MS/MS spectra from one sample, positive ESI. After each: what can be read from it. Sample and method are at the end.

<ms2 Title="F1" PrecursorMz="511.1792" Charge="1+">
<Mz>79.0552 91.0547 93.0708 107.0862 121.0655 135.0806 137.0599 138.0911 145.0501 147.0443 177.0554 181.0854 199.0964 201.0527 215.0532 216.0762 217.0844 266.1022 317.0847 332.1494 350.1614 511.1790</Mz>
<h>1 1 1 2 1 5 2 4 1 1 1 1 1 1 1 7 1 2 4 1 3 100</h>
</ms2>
Composition C22H32NaO12+; not identified further. Confidence 0.91. CE 27.5.
Peak formulas, by exact mass: 511.1790 = C22H32NaO12+ precursor; 317.0847 = C11H18NaO9+; 217.0844 = C11H14NaO3+; 216.0762 = C11H13NaO3+•; 215.0532 = C7H12NaO6+; 201.0527 = C10H10NaO3+; 199.0964 = C10H15O4+; 181.0854 = C10H13O3+; 177.0554 = C10H9O3+; 147.0443 = C9H7O2+; 145.0501 = C6H9O4+; 137.0599 = C8H9O2+; 135.0806 = C9H11O+; 121.0655 = C8H9O+; 107.0862 = C8H11+; 93.0708 = C7H9+; 91.0547 = C7H7+; 79.0552 = C6H7+

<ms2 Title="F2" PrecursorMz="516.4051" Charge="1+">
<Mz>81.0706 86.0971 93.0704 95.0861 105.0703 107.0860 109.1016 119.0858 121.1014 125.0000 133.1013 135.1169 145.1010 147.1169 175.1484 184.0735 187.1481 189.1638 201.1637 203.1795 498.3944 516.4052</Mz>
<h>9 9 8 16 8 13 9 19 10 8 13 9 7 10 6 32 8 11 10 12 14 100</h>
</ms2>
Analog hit: Panaxatriol | CC1(C)CCCC(C)(C2CCC3(C)C2C(O)CC2C4(C)CCC(O)C(C)(C)C4C(O)CC23C)O1 | [M+H-H2O]+ | delta +57.0215 | +C2H3NO. 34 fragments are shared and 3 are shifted. That gives C32H54NO4+. The scaffold is a hypothesis. CE 27.5.
Peak formulas, by exact mass: 516.4052 = C32H54NO4+ precursor; 498.3944 = C32H52NO3+; 203.1795 = C15H23+; 201.1637 = C15H21+; 189.1638 = C14H21+; 187.1481 = C14H19+; 175.1484 = C13H19+; 147.1169 = C11H15+; 145.1010 = C11H13+; 135.1169 = C10H15+; 133.1013 = C10H13+; 121.1014 = C9H13+; 119.0858 = C9H11+; 109.1016 = C8H13+; 107.0860 = C8H11+; 105.0703 = C8H9+; 95.0861 = C7H11+; 93.0704 = C7H9+; 81.0706 = C6H9+

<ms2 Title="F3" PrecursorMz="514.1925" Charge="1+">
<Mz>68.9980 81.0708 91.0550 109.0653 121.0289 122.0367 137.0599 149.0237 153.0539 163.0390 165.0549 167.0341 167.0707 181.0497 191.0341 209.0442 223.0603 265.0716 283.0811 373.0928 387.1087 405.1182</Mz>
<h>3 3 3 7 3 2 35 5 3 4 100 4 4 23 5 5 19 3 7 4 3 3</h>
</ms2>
C23H32NO12+; most likely C23H28O12 as [M+NH4]+. No structure assigned. Confidence 0.97. CE 27.5.
Peak formulas, by exact mass: 283.0811 = C13H15O7+; 223.0603 = C11H11O5+; 209.0442 = C10H9O5+; 191.0341 = C10H7O4+; 181.0497 = C9H9O4+; 167.0707 = C9H11O3+; 165.0549 = C9H9O3+; 163.0390 = C9H7O3+; 149.0237 = C8H5O3+; 137.0599 = C8H9O2+; 109.0653 = C7H9O+

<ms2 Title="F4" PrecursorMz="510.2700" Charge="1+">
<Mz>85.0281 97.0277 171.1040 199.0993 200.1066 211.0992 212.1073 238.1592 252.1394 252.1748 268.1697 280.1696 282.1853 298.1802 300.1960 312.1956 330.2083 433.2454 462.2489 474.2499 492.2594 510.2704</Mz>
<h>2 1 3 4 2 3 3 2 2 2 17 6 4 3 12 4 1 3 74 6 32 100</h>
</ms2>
Ion formula probably C26H40NO9+. Confidence 0.80. CE 27.5.
Peak formulas, by exact mass: 510.2704 = C26H40NO9+ precursor; 492.2594 = C26H38NO8+; 474.2499 = C26H36NO7+; 462.2489 = C25H36NO7+; 433.2454 = C21H37O9+; 312.1956 = C20H26NO2+; 300.1960 = C19H26NO2+; 282.1853 = C19H24NO+; 280.1696 = C19H22NO+; 268.1697 = C18H22NO+

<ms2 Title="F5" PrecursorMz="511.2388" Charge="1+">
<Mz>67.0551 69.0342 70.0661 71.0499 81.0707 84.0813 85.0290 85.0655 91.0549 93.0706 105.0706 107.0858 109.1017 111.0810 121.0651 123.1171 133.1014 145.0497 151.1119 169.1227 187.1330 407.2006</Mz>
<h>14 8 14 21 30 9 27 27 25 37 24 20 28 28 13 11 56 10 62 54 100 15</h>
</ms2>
Best formula C22H38O13 as [M+H]+; not identified further. CE 27.5.
Peak formulas, by exact mass: 187.1330 = C10H19O3+; 169.1227 = C10H17O2+; 151.1119 = C10H15O+; 145.0497 = C6H9O4+; 133.1014 = C10H13+; 123.1171 = C9H15+; 121.0651 = C8H9O+; 111.0810 = C7H11O+; 109.1017 = C8H13+; 107.0858 = C8H11+; 105.0706 = C8H9+; 93.0706 = C7H9+; 91.0549 = C7H7+; 85.0655 = C5H9O+; 85.0290 = C4H5O2+; 81.0707 = C6H9+; 71.0499 = C4H7O+; 69.0342 = C4H5O+; 67.0551 = C5H7+

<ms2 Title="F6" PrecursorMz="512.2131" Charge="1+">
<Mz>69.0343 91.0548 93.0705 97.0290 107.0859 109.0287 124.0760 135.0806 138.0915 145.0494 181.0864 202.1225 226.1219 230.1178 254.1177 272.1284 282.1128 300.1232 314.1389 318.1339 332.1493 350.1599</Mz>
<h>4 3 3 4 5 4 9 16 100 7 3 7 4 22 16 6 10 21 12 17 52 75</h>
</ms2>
Composition C24H34NO11+; not identified further. Confidence 0.98. CE 27.5.
Peak formulas, by exact mass: 350.1599 = C18H24NO6+; 332.1493 = C18H22NO5+; 318.1339 = C17H20NO5+; 314.1389 = C18H20NO4+; 300.1232 = C17H18NO4+; 272.1284 = C16H18NO3+; 254.1177 = C16H16NO2+; 230.1178 = C14H16NO2+; 202.1225 = C13H16NO+; 145.0494 = C6H9O4+; 138.0915 = C8H12NO+; 135.0806 = C9H11O+; 124.0760 = C7H10NO+; 107.0859 = C8H11+

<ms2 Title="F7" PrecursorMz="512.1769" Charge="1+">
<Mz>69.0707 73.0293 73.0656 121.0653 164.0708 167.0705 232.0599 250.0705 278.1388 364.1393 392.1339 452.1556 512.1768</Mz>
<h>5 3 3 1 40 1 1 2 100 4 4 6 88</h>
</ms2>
Ion formula probably C23H30NO12+. Confidence 0.65. CE 27.5.
Peak formulas, by exact mass: 512.1768 = C23H30NO12+ precursor; 452.1556 = C21H26NO10+; 364.1393 = C18H22NO7+; 278.1388 = C15H20NO4+; 164.0708 = C9H10NO2+; 69.0707 = C5H9+

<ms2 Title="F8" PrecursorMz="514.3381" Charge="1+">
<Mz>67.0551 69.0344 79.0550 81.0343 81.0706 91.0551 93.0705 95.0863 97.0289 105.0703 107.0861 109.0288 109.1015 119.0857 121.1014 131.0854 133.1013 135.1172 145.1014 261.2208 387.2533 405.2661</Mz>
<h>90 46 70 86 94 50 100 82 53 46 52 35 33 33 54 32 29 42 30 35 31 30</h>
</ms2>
C27H48NO8+; most likely C27H44O8 as [M+NH4]+. No structure assigned. Confidence 0.92. CE 27.5.
Peak formulas, by exact mass: 387.2533 = C24H35O4+; 145.1014 = C11H13+; 135.1172 = C10H15+; 133.1013 = C10H13+; 131.0854 = C10H11+; 121.1014 = C9H13+; 119.0857 = C9H11+; 109.1015 = C8H13+; 109.0288 = C6H5O2+; 107.0861 = C8H11+; 105.0703 = C8H9+; 97.0289 = C5H5O2+; 95.0863 = C7H11+; 93.0705 = C7H9+; 91.0551 = C7H7+; 81.0706 = C6H9+; 81.0343 = C5H5O+; 79.0550 = C6H7+; 69.0344 = C4H5O+; 67.0551 = C5H7+

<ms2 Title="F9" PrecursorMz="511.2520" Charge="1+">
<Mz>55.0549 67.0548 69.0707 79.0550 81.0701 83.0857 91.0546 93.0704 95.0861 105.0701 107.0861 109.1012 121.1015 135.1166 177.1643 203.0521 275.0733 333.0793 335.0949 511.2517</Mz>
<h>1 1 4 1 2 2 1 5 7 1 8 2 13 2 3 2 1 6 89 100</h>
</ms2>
C24H40NaO10+; most likely C24H40O10 as [M+Na]+. No structure assigned. Confidence 0.99. CE 27.5.
Peak formulas, by exact mass: 511.2517 = C24H40NaO10+ precursor; 335.0949 = C11H20NaO10+; 333.0793 = C11H18NaO10+; 121.1015 = C9H13+; 107.0861 = C8H11+; 95.0861 = C7H11+; 93.0704 = C7H9+; 69.0707 = C5H9+

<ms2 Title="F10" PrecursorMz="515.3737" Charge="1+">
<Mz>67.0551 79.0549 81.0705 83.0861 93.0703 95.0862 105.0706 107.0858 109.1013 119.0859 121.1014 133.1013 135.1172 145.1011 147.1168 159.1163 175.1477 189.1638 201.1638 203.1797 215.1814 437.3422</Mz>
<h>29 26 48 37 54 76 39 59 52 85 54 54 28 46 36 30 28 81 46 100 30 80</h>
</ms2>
Composition C32H51O5+; not identified further. Likely class: Prenol lipids. Confidence 1.00. CE 27.5.
Peak formulas, by exact mass: 437.3422 = C30H45O2+; 203.1797 = C15H23+; 201.1638 = C15H21+; 189.1638 = C14H21+; 175.1477 = C13H19+; 159.1163 = C12H15+; 147.1168 = C11H15+; 145.1011 = C11H13+; 135.1172 = C10H15+; 133.1013 = C10H13+; 121.1014 = C9H13+; 119.0859 = C9H11+; 109.1013 = C8H13+; 107.0858 = C8H11+; 105.0706 = C8H9+; 95.0862 = C7H11+; 93.0703 = C7H9+; 83.0861 = C6H11+; 81.0705 = C6H9+; 79.0549 = C6H7+; 67.0551 = C5H7+

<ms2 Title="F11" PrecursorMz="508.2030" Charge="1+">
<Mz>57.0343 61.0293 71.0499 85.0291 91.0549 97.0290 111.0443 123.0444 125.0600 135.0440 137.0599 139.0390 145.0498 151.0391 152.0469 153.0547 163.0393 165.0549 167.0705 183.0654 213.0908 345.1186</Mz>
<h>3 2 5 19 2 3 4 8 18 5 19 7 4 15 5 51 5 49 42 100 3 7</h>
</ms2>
C21H34NO13+; most likely C21H30O13 as [M+NH4]+. No structure assigned. Confidence 0.97. CE 27.5.
Peak formulas, by exact mass: 345.1186 = C15H21O9+; 183.0654 = C9H11O4+; 167.0705 = C9H11O3+; 165.0549 = C9H9O3+; 163.0393 = C9H7O3+; 153.0547 = C8H9O3+; 151.0391 = C8H7O3+; 139.0390 = C7H7O3+; 137.0599 = C8H9O2+; 135.0440 = C8H7O2+; 125.0600 = C7H9O2+; 123.0444 = C7H7O2+; 111.0443 = C6H7O2+; 85.0291 = C4H5O2+; 71.0499 = C4H7O+

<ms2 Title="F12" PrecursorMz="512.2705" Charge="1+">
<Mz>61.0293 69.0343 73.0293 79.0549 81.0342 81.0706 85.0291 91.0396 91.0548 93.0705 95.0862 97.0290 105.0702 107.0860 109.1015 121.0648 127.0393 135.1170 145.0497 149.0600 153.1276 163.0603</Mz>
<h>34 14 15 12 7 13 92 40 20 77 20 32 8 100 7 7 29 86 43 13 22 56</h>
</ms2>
C22H42NO12+; most likely C22H38O12 as [M+NH4]+. No structure assigned. Likely class: Prenol lipids. Confidence 0.95. CE 27.5.
Peak formulas, by exact mass: 163.0603 = C6H11O5+; 153.1276 = C10H17O+; 149.0600 = C9H9O2+; 145.0497 = C6H9O4+; 135.1170 = C10H15+; 127.0393 = C6H7O3+; 121.0648 = C8H9O+; 109.1015 = C8H13+; 107.0860 = C8H11+; 105.0702 = C8H9+; 97.0290 = C5H5O2+; 95.0862 = C7H11+; 93.0705 = C7H9+; 91.0548 = C7H7+; 91.0396 = C3H7O3+; 85.0291 = C4H5O2+; 81.0706 = C6H9+; 81.0342 = C5H5O+; 79.0549 = C6H7+; 73.0293 = C3H5O2+; 69.0343 = C4H5O+; 61.0293 = C2H5O2+

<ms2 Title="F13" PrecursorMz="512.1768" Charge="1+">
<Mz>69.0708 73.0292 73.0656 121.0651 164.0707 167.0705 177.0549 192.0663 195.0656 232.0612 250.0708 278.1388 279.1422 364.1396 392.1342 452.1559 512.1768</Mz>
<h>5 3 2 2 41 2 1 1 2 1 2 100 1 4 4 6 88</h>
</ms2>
Ion formula probably C23H30NO12+. Confidence 0.65. CE 27.5.
Peak formulas, by exact mass: 512.1768 = C23H30NO12+ precursor; 452.1559 = C21H26NO10+; 392.1342 = C19H22NO8+; 278.1388 = C15H20NO4+; 164.0707 = C9H10NO2+; 69.0708 = C5H9+

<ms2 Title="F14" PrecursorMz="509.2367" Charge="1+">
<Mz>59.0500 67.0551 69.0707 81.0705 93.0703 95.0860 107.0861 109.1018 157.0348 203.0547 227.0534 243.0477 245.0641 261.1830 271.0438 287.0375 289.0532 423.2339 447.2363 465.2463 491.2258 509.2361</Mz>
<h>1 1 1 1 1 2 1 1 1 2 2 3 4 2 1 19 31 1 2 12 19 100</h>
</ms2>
C24H38NaO10+; most likely C24H38O10 as [M+Na]+. No structure assigned. Confidence 0.94. CE 27.5.
Peak formulas, by exact mass: 509.2361 = C24H38NaO10+ precursor; 491.2258 = C24H36NaO9+; 465.2463 = C23H38NaO8+; 447.2363 = C23H36NaO7+; 289.0532 = C9H14NaO9+; 287.0375 = C9H12NaO9+; 271.0438 = C9H12NaO8+; 261.1830 = C15H26NaO2+; 245.0641 = C8H14NaO7+; 243.0477 = C8H12NaO7+; 227.0534 = C8H12NaO6+; 203.0547 = C8H11O6+; 95.0860 = C7H11+; 69.0707 = C5H9+

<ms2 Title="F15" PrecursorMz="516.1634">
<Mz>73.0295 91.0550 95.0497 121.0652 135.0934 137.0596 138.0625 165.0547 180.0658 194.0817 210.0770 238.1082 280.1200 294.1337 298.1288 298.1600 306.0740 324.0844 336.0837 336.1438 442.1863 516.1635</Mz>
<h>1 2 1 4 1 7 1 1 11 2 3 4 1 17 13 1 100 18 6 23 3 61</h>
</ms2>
No confident match or formula. CE 27.5.

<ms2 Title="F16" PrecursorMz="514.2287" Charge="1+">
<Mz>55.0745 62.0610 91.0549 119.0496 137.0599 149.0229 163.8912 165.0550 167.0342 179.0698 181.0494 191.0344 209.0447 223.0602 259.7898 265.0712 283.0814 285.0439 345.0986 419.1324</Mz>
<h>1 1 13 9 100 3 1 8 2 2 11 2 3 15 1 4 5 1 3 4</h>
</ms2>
C24H36NO11+; most likely C24H32O11 as [M+NH4]+. No structure assigned. Confidence 0.96. CE 27.5.
Peak formulas, by exact mass: 283.0814 = C13H15O7+; 265.0712 = C13H13O6+; 223.0602 = C11H11O5+; 181.0494 = C9H9O4+; 165.0550 = C9H9O3+; 137.0599 = C8H9O2+; 119.0496 = C8H7O+; 91.0549 = C7H7+

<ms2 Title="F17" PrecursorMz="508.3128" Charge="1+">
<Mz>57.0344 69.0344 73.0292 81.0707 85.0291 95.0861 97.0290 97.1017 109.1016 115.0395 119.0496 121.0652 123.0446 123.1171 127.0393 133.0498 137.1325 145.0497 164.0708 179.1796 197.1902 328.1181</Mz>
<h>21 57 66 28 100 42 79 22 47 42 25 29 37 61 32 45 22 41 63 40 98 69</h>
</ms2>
Composition C24H46NO10+; not identified further. Confidence 0.95. CE 27.5.
Peak formulas, by exact mass: 197.1902 = C13H25O+; 179.1796 = C13H23+; 164.0708 = C9H10NO2+; 145.0497 = C6H9O4+; 137.1325 = C10H17+; 133.0498 = C5H9O4+; 127.0393 = C6H7O3+; 123.1171 = C9H15+; 123.0446 = C7H7O2+; 121.0652 = C8H9O+; 119.0496 = C8H7O+; 115.0395 = C5H7O3+; 109.1016 = C8H13+; 97.1017 = C7H13+; 97.0290 = C5H5O2+; 95.0861 = C7H11+; 85.0291 = C4H5O2+; 81.0707 = C6H9+; 73.0292 = C3H5O2+; 69.0344 = C4H5O+; 57.0344 = C3H5O+

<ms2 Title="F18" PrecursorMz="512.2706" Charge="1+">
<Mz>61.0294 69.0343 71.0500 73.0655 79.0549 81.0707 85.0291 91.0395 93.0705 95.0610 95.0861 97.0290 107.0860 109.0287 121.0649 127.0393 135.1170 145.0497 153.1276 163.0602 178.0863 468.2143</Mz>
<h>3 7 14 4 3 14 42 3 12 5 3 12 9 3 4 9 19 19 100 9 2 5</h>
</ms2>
C22H42NO12+; most likely C22H38O12 as [M+NH4]+. No structure assigned. Confidence 0.96. CE 27.5.
Peak formulas, by exact mass: 163.0602 = C6H11O5+; 153.1276 = C10H17O+; 145.0497 = C6H9O4+; 135.1170 = C10H15+; 127.0393 = C6H7O3+; 107.0860 = C8H11+; 97.0290 = C5H5O2+; 93.0705 = C7H9+; 85.0291 = C4H5O2+; 81.0707 = C6H9+; 71.0500 = C4H7O+; 69.0343 = C4H5O+

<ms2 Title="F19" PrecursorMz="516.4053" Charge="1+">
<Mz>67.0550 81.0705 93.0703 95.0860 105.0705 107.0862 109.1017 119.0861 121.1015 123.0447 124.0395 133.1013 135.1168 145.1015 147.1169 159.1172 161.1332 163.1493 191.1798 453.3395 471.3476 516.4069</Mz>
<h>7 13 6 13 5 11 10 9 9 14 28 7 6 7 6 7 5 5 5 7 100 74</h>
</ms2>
Composition C32H54NO4+; not identified further. Confidence 0.99. CE 27.5.
Peak formulas, by exact mass: 516.4069 = C32H54NO4+ precursor; 471.3476 = C30H47O4+; 191.1798 = C14H23+; 163.1493 = C12H19+; 161.1332 = C12H17+; 159.1172 = C12H15+; 147.1169 = C11H15+; 145.1015 = C11H13+; 135.1168 = C10H15+; 133.1013 = C10H13+; 123.0447 = C7H7O2+; 121.1015 = C9H13+; 119.0861 = C9H11+; 109.1017 = C8H13+; 107.0862 = C8H11+; 105.0705 = C8H9+; 95.0860 = C7H11+; 93.0703 = C7H9+; 81.0705 = C6H9+; 67.0550 = C5H7+

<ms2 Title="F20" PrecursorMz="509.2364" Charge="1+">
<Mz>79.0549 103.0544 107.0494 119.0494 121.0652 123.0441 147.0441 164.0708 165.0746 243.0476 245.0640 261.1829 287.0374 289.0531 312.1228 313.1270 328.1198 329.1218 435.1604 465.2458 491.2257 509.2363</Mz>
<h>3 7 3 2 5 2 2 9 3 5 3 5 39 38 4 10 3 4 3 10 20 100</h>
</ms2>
C24H38NaO10+; most likely C24H38O10 as [M+Na]+. No structure assigned. Confidence 0.91. CE 27.5.
Peak formulas, by exact mass: 509.2363 = C24H38NaO10+ precursor; 491.2257 = C24H36NaO9+; 465.2458 = C23H38NaO8+; 329.1218 = C13H22NaO8+; 313.1270 = C13H22NaO7+; 289.0531 = C9H14NaO9+; 287.0374 = C9H12NaO9+; 261.1829 = C15H26NaO2+; 245.0640 = C8H14NaO7+; 243.0476 = C8H12NaO7+; 147.0441 = C9H7O2+; 123.0441 = C7H7O2+; 121.0652 = C8H9O+; 119.0494 = C8H7O+; 107.0494 = C7H7O+; 103.0544 = C8H7+; 79.0549 = C6H7+

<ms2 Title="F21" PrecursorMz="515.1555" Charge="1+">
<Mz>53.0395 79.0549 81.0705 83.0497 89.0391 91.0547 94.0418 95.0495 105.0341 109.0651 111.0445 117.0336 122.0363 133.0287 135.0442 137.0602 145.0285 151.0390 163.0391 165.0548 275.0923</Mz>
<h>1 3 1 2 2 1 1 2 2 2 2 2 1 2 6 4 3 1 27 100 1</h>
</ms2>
Ion formula probably C26H27O11+. Confidence 0.82. CE 27.5.
Peak formulas, by exact mass: 165.0548 = C9H9O3+; 163.0391 = C9H7O3+; 135.0442 = C8H7O2+

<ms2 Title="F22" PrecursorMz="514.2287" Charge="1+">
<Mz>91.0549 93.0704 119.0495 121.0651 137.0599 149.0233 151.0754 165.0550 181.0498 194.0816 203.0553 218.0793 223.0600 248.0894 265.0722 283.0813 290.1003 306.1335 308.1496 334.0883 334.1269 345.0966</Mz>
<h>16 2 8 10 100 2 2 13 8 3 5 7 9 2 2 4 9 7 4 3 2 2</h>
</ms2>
C24H36NO11+; most likely C24H32O11 as [M+NH4]+. No structure assigned. Confidence 0.92. CE 27.5.
Peak formulas, by exact mass: 306.1335 = C16H20NO5+; 223.0600 = C11H11O5+; 203.0553 = C8H11O6+; 181.0498 = C9H9O4+; 165.0550 = C9H9O3+; 137.0599 = C8H9O2+; 121.0651 = C8H9O+; 119.0495 = C8H7O+; 91.0549 = C7H7+

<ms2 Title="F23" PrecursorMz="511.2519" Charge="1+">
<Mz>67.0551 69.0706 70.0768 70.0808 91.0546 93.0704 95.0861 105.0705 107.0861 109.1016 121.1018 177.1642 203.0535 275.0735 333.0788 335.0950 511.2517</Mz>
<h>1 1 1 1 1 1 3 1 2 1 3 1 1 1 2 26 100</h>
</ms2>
C24H40NaO10+; most likely C24H40O10 as [M+Na]+. No structure assigned. Confidence 0.99. CE 27.5.
Peak formulas, by exact mass: 511.2517 = C24H40NaO10+ precursor; 335.0950 = C11H20NaO10+; 275.0735 = C9H16NaO8+; 121.1018 = C9H13+; 107.0861 = C8H11+; 95.0861 = C7H11+; 93.0704 = C7H9+

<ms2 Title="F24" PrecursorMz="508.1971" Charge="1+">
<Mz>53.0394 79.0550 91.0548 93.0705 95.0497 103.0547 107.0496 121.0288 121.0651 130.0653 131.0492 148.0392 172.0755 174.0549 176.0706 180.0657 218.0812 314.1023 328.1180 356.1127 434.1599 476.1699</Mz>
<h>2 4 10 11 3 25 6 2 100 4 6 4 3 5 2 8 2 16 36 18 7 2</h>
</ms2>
C28H30NO8+; most likely C28H29NO8 as [M+H]+. No structure assigned. Confidence 0.95. CE 27.5.
Peak formulas, by exact mass: 434.1599 = C25H24NO6+; 356.1127 = C19H18NO6+; 328.1180 = C18H18NO5+; 314.1023 = C17H16NO5+; 180.0657 = C9H10NO3+; 174.0549 = C10H8NO2+; 131.0492 = C9H7O+; 121.0651 = C8H9O+; 107.0496 = C7H7O+; 103.0547 = C8H7+; 93.0705 = C7H9+; 91.0548 = C7H7+; 79.0550 = C6H7+

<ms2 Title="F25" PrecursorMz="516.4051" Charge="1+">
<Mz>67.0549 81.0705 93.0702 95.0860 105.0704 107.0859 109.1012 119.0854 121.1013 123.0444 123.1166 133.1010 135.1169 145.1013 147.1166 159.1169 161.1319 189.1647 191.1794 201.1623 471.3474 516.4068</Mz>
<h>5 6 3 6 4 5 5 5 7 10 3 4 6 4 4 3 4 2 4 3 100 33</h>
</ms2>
Composition C32H54NO4+; not identified further. Confidence 0.99. CE 27.5.
Peak formulas, by exact mass: 516.4068 = C32H54NO4+ precursor; 471.3474 = C30H47O4+; 145.1013 = C11H13+; 135.1169 = C10H15+; 133.1010 = C10H13+; 123.0444 = C7H7O2+; 121.1013 = C9H13+; 119.0854 = C9H11+; 109.1012 = C8H13+; 107.0859 = C8H11+; 105.0704 = C8H9+; 95.0860 = C7H11+; 81.0705 = C6H9+; 67.0549 = C5H7+

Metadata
Organism listed for the study: Osmanthus fragrans
MS platform: Q Exactive
Study: Reference metabolome of Osmanthus fragrans, several tissues, redundant spectra removed
